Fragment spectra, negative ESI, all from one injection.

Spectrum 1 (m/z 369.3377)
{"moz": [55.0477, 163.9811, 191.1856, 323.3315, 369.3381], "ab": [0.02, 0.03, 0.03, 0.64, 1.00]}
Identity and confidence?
Composition C23H45O3-; not identified further. Likely class: Fatty Acyls. (p = 1.00). CE 27.5.
Fragment ions: 323.3315: C22H43O- (loss of CH2O2); 369.3381: precursor

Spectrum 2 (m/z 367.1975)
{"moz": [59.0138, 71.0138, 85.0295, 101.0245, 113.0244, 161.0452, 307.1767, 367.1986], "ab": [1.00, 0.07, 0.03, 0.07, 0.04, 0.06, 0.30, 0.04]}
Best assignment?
Level 3: related to the [M+HCOO]- ion of 2-(hydroxymethyl)-6-(3-hydroxy-6-methylheptoxy)oxane-3,4,5-triol, CC(C)CCC(O)CCOC1OC(CO)C(O)C(O)C1O, with +CH2 (+14.0157 Da). Formula C15H30O7, [M+HCOO]-. Suggests one more CH2 (methylated form or homolog). CE 27.5.
Fragment ions: 59.0138: C2H3O2-; 71.0138: C3H3O2-; 85.0295: C4H5O2-; 101.0245: C4H5O3-; 113.0244: C5H5O3-; 161.0452: C6H9O5-; 307.1767: C14H27O7- (loss of C2H4O2); 367.1986: precursor

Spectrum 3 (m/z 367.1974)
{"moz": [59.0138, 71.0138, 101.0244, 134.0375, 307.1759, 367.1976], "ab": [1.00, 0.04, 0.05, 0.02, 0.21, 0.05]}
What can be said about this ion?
Composition C16H31O9-; not identified further. (p = 0.99). CE 27.5.
Fragment ions: 59.0138: C2H3O2-; 101.0244: C4H5O3-; 307.1759: C14H27O7- (loss of C2H4O2); 367.1976: precursor

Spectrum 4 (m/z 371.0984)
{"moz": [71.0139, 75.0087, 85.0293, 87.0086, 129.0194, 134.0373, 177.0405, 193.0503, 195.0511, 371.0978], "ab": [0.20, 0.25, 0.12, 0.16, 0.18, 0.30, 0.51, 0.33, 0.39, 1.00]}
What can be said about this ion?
Composition C16H19O10-; not identified further. (p = 1.00). CE 27.5.
Fragment ions: 71.0139: C3H3O2-; 75.0087: C2H3O3-; 85.0293: C4H5O2-; 87.0086: C3H3O3-; 129.0194: C5H5O4-; 134.0373: C8H6O2-•; 177.0405: C6H9O6- (loss of C10H10O4); 193.0503: C10H9O4- (loss of C6H10O6); 195.0511: C6H11O7- (loss of C10H8O3); 371.0978: precursor

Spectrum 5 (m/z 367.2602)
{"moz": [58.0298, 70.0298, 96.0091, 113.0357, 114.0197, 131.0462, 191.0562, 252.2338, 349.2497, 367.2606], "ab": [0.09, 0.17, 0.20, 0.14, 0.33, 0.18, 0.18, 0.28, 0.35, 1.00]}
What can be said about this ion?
C20H35N2O4-; most likely C20H36N2O4 as [M-H]-. No structure assigned. Likely class: Carboxylic acids and derivatives. (p = 0.96). CE 27.5.
Fragment ions: 58.0298: C2H4NO-; 70.0298: C3H4NO-; 96.0091: C4H2NO2-; 113.0357: C4H5N2O2-; 114.0197: C4H4NO3-; 131.0462: C4H7N2O3-; 252.2338: C16H30NO- (loss of C4H5NO3); 349.2497: C20H33N2O3- (loss of H2O); 367.2606: precursor

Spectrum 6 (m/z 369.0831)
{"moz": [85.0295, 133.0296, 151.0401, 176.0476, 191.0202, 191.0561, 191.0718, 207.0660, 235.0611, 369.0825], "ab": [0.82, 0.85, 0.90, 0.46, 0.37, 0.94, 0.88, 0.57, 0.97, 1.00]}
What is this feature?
C16H17O10-; most likely C16H18O10 as [M-H]-. No structure assigned. (p = 0.99). CE 27.5.
Ranked candidates for C16H18O10 [M-H]-: 0.26 O=C(C=Cc1ccc(O)c(O)c1O)OC1CC(O)(C(=O)O)CC(O)C1O; 0.09 O=C(C=Cc1ccc(O)c(O)c1O)C1C(O)C(O)C(O)CC1(O)C(=O)O; 0.65 none of these
Fragment ions: 85.0295: C4H5O2-; 133.0296: C8H5O2-; 151.0401: C8H7O3-; 176.0476: C10H8O3-•; 191.0202: C6H7O7- (loss of C10H10O3); 191.0561: C7H11O6- (loss of C9H6O4); 191.0718: C11H11O3- (loss of C5H6O7); 207.0660: C11H11O4- (loss of C5H6O6); 235.0611: C12H11O5- (loss of C4H6O5); 369.0825: precursor

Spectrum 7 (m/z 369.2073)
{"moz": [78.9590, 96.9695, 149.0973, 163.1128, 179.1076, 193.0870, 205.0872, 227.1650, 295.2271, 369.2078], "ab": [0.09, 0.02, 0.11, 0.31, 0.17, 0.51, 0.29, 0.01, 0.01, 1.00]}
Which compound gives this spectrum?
Composition C23H29O4-; not identified further. (p = 0.96). CE 27.5.
Fragment ions: 149.0973: C10H13O-; 163.1128: C11H15O-; 179.1076: C11H15O2- (loss of C12H14O2); 193.0870: C11H13O3- (loss of C12H16O); 205.0872: C12H13O3- (loss of C11H16O); 369.2078: precursor

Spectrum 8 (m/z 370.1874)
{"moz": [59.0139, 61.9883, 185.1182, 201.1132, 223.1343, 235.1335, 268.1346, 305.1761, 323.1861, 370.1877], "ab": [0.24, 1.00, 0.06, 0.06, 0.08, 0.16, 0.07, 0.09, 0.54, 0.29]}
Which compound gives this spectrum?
Best ion formula, uncertain: C18H28NO7-. (p = 0.80). CE 27.5.
Fragment ions: 59.0139: C2H3O2-; 185.1182: C10H17O3- (loss of C8H11NO4); 201.1132: C10H17O4- (loss of C8H11NO3); 223.1343: C13H19O3- (loss of C5H9NO4); 235.1335: C14H19O3- (loss of C4H9NO4); 268.1346: C17H18NO2- (loss of CH10O5); 370.1877: precursor

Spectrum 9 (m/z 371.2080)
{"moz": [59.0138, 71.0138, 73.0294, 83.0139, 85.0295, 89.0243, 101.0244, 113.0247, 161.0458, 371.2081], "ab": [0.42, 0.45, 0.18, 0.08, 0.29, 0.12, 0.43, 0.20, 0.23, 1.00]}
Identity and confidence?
C19H31O7-; most likely C19H32O7 as [M-H]-. No structure assigned. (p = 0.99). CE 27.5.
Fragment ions: 59.0138: C2H3O2-; 71.0138: C3H3O2-; 73.0294: C3H5O2-; 83.0139: C4H3O2-; 85.0295: C4H5O2-; 89.0243: C3H5O3-; 101.0244: C4H5O3-; 113.0247: C5H5O3-; 161.0458: C6H9O5-; 371.2081: precursor

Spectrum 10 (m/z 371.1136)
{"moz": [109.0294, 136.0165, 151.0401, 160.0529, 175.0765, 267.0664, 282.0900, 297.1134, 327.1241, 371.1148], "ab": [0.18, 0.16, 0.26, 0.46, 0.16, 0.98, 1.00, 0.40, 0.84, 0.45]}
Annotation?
Composition C20H19O7-; not identified further. (p = 1.00). CE 27.5.
Fragment ions: 109.0294: C6H5O2-; 136.0165: C7H4O3-•; 151.0401: C8H7O3-; 160.0529: C10H8O2-•; 175.0765: C11H11O2- (loss of C9H8O5); 267.0664: C16H11O4- (loss of C4H8O3); 282.0900: C17H14O4-•; 297.1134: C18H17O4- (loss of C2H2O3); 327.1241: C19H19O5- (loss of CO2); 371.1148: precursor

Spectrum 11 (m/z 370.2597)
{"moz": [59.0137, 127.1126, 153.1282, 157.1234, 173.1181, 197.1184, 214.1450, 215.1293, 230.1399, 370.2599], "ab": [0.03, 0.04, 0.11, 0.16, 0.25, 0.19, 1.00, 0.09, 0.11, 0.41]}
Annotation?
C20H36NO5-; most likely C20H37NO5 as [M-H]-. No structure assigned. Likely class: Fatty Acyls. (p = 0.99). CE 27.5.
Fragment ions: 153.1282: C10H17O-; 157.1234: C9H17O2-; 173.1181: C9H17O3- (loss of C11H19NO2); 197.1184: C11H17O3- (loss of C9H19NO2); 214.1450: C11H20NO3- (loss of C9H16O2); 215.1293: C11H19O4- (loss of C9H17NO); 230.1399: C11H20NO4- (loss of C9H16O); 370.2599: precursor

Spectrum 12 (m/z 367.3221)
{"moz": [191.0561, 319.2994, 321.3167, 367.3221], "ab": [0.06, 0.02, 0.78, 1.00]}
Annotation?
Composition C23H43O3-; not identified further. Likely class: Fatty Acyls. (p = 0.99). CE 27.5.
Fragment ions: 321.3167: C22H41O- (loss of CH2O2); 367.3221: precursor

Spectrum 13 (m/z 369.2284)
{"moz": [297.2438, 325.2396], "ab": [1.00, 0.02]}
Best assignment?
Composition C20H33O6-; not identified further. (p = 0.98). CE 27.5.
Ranked candidates for C20H34O6 [M-H]-: 0.06 CC1CCCCCCCCCCCCC2(C1)OC(C(=O)O)C(C(=O)O)O2; 0.04 CCC=CC(CC)CC(C)CC1(C(C)O)OOC(C(=O)O)C2(CC)OC12 (in silico); 0.90 none of these
Fragment ions: 297.2438: C18H33O3- (loss of C2O3)

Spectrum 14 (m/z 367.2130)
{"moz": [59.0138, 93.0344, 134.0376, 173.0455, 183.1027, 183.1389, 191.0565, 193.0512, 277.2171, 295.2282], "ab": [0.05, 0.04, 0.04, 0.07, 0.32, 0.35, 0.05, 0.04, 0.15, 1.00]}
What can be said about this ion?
Best ion formula, uncertain: C20H31O6-. (p = 0.81). CE 27.5.
Fragment ions: 59.0138: C2H3O2-; 93.0344: C6H5O-; 173.0455: C7H9O5- (loss of C13H22O); 183.1027: C10H15O3- (loss of C10H16O3); 183.1389: C11H19O2- (loss of C9H12O4); 191.0565: C7H11O6- (loss of C13H20); 193.0512: C10H9O4- (loss of C10H22O2); 277.2171: C18H29O2- (loss of C2H2O4); 295.2282: C18H31O3- (loss of C2O3)

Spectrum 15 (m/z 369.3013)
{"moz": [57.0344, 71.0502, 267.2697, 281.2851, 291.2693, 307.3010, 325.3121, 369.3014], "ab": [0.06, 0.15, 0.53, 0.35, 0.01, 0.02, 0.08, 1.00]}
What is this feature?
C22H41O4-; most likely C22H42O4 as [M-H]-. No structure assigned. (p = 0.98). CE 27.5.
Fragment ions: 57.0344: C3H5O-; 71.0502: C4H7O-; 267.2697: C18H35O- (loss of C4H6O3); 281.2851: C19H37O- (loss of C3H4O3); 325.3121: C21H41O2- (loss of CO2); 369.3014: precursor

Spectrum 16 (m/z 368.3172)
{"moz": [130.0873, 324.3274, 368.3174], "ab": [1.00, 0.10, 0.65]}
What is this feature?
C22H42NO3-; most likely C22H43NO3 as [M-H]-. No structure assigned. Likely class: Carboxylic acids and derivatives. (p = 1.00). CE 27.5.
Ranked candidates for C22H43NO3 [M-H]-: 0.30 Leu-C16:0, CCCCCCCCCCCCCCCC(=O)NC(CC(C)C)C(=O)O; 0.13 N-Palmitoyl isoleucine, CCCCCCCCCCCCCCCC(=O)NC(C(=O)O)C(C)CC; 0.04 6-(hexadecanoylamino)hexanoic acid, CCCCCCCCCCCCCCCC(=O)NCCCCCC(=O)O; 0.53 none of these
Fragment ions: 130.0873: C6H12NO2-; 324.3274: C21H42NO- (loss of CO2); 368.3174: precursor

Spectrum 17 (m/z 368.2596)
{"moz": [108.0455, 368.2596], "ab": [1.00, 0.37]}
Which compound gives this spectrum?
C24H34NO2-; most likely C24H35NO2 as [M-H]-. No structure assigned. (p = 0.91). CE 27.5.
Fragment ions: 108.0455: C6H6NO-; 368.2596: precursor

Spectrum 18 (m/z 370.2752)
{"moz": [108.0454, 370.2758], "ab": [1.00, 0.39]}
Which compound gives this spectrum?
C24H36NO2-; most likely C24H37NO2 as [M-H]-. No structure assigned. (p = 0.91). CE 27.5.
Fragment ions: 108.0454: C6H6NO-; 370.2758: precursor

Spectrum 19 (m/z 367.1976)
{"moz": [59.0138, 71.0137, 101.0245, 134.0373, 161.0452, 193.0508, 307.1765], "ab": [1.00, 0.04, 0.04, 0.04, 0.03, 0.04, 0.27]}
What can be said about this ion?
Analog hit: 2-(hydroxymethyl)-6-(3-hydroxy-6-methylheptoxy)oxane-3,4,5-triol | CC(C)CCC(O)CCOC1OC(CO)C(O)C(O)C1O | [M+HCOO]- | delta +14.0157 | +CH2. Likely C15H30O7, observed as [M+HCOO]-. Likely change: one more CH2 (methylated form or homolog). CE 27.5.
Fragment ions: 59.0138: C2H3O2-; 71.0137: C3H3O2-; 101.0245: C4H5O3-; 161.0452: C6H9O5-; 307.1765: C14H27O7- (loss of C2H4O2)

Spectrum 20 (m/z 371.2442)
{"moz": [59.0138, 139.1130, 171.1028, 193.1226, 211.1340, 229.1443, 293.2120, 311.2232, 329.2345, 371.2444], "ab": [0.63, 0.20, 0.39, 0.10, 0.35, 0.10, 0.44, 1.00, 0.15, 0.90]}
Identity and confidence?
Composition C20H35O6-; not identified further. Likely class: Fatty Acyls. (p = 1.00). CE 27.5.
Fragment ions: 59.0138: C2H3O2-; 139.1130: C9H15O-; 171.1028: C9H15O3-; 193.1226: C12H17O2- (loss of C8H18O4); 211.1340: C12H19O3- (loss of C8H16O3); 229.1443: C12H21O4- (loss of C8H14O2); 293.2120: C18H29O3- (loss of C2H6O3); 311.2232: C18H31O4- (loss of C2H4O2); 329.2345: C18H33O5- (loss of C2H2O); 371.2444: precursor

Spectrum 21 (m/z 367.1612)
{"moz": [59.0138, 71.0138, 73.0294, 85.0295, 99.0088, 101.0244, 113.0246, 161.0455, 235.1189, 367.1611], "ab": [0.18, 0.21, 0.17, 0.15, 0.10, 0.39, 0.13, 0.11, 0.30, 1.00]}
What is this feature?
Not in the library, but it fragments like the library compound (CCCOC1OC(CO)C(O)C(O)C1OC1OCC(O)C(O)C1O) offset by +14.0157 = +CH2. Likely C15H28O10, observed as [M-H]-. Likely change: one more CH2 (methylated form or homolog). CE 27.5.
Fragment ions: 59.0138: C2H3O2-; 71.0138: C3H3O2-; 73.0294: C3H5O2-; 85.0295: C4H5O2-; 99.0088: C4H3O3-; 101.0244: C4H5O3-; 113.0246: C5H5O3-; 161.0455: C6H9O5-; 235.1189: C10H19O6- (loss of C5H8O4); 367.1611: precursor

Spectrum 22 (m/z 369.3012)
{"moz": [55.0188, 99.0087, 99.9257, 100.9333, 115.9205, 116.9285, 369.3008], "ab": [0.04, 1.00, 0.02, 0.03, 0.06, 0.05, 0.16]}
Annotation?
C22H41O4-; most likely C22H42O4 as [M-H]-. No structure assigned. (p = 0.93). CE 27.5.
Ranked candidates for C22H42O4 [M-H]-: 0.42 4-octadecoxy-4-oxobutanoic acid, CCCCCCCCCCCCCCCCCCOC(=O)CCC(=O)O; 0.18 4-(16-methylheptadecoxy)-4-oxobutanoic acid, CC(C)CCCCCCCCCCCCCCCOC(=O)CCC(=O)O; 0.08 4-octadecan-9-yloxy-4-oxobutanoic acid, CCCCCCCCCC(CCCCCCCC)OC(=O)CCC(=O)O; 0.05 CC(C)CCCC(C)CCCC(C)CCCC(C)OC(=O)CCC(=O)O; 0.03 4-octadecan-2-yloxy-4-oxobutanoic acid, CCCCCCCCCCCCCCCCC(C)OC(=O)CCC(=O)O; 0.24 none of these
Fragment ions: 55.0188: C3H3O-; 99.0087: C4H3O3-; 369.3008: precursor

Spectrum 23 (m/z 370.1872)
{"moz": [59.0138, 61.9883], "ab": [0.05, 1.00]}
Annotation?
Composition C18H28NO7-; not identified further. (p = 0.93). CE 27.5.
Fragment ions: 59.0138: C2H3O2-

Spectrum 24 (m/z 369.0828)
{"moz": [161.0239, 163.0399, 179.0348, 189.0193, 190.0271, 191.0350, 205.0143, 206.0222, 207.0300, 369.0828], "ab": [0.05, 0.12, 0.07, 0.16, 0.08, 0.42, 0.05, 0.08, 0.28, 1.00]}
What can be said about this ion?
C16H17O10-; most likely C16H18O10 as [M-H]-. No structure assigned. (p = 1.00). CE 27.5.
Ranked candidates for C16H18O10 [M-H]-: 0.30 Monnieriside A, O=c1cc(COC2OC(CO)C(O)C(O)C2O)oc2cc(O)cc(O)c12; 0.12 O=c1oc(COC2OC(CO)C(O)C(O)C2O)cc2cc(O)cc(O)c12 (in silico); 0.04 O=c1cc(COC2OC(CO)C(O)C(O)C2O)c2cc(O)c(O)cc2o1 (in silico); 0.54 none of these
Fragment ions: 161.0239: C9H5O3-; 163.0399: C9H7O3-; 179.0348: C9H7O4- (loss of C7H10O6); 190.0271: C10H6O4-•; 191.0350: C10H7O4- (loss of C6H10O6); 206.0222: C10H6O5-•; 207.0300: C10H7O5- (loss of C6H10O5); 369.0828: precursor

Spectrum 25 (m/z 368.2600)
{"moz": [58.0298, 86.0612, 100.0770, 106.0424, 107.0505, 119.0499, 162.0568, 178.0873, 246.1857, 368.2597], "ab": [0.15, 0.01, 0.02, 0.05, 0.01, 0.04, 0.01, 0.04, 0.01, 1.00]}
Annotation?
Best ion formula, uncertain: C24H34NO2-. (p = 0.53). CE 27.5.
Fragment ions: 58.0298: C2H4NO-; 86.0612: C4H8NO-; 100.0770: C5H10NO-; 106.0424: C7H6O-•; 107.0505: C7H7O-; 119.0499: C8H7O-; 162.0568: C9H8NO2-; 178.0873: C10H12NO2- (loss of C14H22); 246.1857: C16H24NO- (loss of C8H10O); 368.2597: precursor

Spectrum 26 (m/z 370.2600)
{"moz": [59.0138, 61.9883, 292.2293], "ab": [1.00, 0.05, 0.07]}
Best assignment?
Composition C20H36NO5-; not identified further. (p = 1.00). CE 27.5.
Fragment ions: 59.0138: C2H3O2-; 292.2293: C18H30NO2- (loss of C2H6O3)

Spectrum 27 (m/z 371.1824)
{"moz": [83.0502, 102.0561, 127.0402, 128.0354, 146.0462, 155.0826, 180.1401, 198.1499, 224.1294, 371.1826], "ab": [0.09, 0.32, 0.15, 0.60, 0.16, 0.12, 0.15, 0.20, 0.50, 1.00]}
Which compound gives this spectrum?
Composition C17H27N2O7-; not identified further. Likely class: Carboxylic acids and derivatives. (p = 0.99). CE 27.5.
Fragment ions: 83.0502: C5H7O-; 102.0561: C4H8NO2-; 127.0402: C6H7O3-; 128.0354: C5H6NO3-; 146.0462: C5H8NO4-; 155.0826: C7H11N2O2-; 180.1401: C11H18NO- (loss of C6H9NO6); 198.1499: C11H20NO2- (loss of C6H7NO5); 224.1294: C12H18NO3- (loss of C5H9NO4); 371.1826: precursor

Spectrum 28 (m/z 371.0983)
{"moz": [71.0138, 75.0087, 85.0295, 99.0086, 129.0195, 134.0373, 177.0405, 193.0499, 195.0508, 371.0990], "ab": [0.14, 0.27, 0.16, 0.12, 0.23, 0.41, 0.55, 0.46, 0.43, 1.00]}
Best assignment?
Composition C16H19O10-; not identified further. (p = 1.00). CE 27.5.
Fragment ions: 71.0138: C3H3O2-; 75.0087: C2H3O3-; 85.0295: C4H5O2-; 99.0086: C4H3O3-; 129.0195: C5H5O4-; 134.0373: C8H6O2-•; 177.0405: C6H9O6- (loss of C10H10O4); 193.0499: C10H9O4- (loss of C6H10O6); 195.0508: C6H11O7- (loss of C10H8O3); 371.0990: precursor

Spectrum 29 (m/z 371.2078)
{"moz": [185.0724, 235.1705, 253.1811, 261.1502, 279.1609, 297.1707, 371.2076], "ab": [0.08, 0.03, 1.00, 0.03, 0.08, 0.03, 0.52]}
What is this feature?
C19H31O7-; most likely C19H32O7 as [M-H]-. No structure assigned. (p = 0.99). CE 27.5.
Fragment ions: 253.1811: C15H25O3- (loss of C4H6O4); 279.1609: C16H23O4- (loss of C3H8O3); 371.2076: precursor

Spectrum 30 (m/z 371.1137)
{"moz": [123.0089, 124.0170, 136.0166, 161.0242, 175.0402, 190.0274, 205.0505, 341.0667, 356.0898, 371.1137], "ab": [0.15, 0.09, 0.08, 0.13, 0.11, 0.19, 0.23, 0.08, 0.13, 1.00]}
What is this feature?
Composition C20H19O7-; not identified further. (p = 1.00). CE 27.5.
Fragment ions: 124.0170: C6H4O3-•; 136.0166: C7H4O3-•; 161.0242: C9H5O3-; 175.0402: C10H7O3- (loss of C10H12O4); 190.0274: C10H6O4-•; 205.0505: C11H9O4- (loss of C9H10O3); 341.0667: C18H13O7- (loss of C2H6); 356.0898: C19H16O7-•; 371.1137: precursor

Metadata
Species named by the depositors: Coptis chinensis
Mass spectrometer: Q Exactive
Data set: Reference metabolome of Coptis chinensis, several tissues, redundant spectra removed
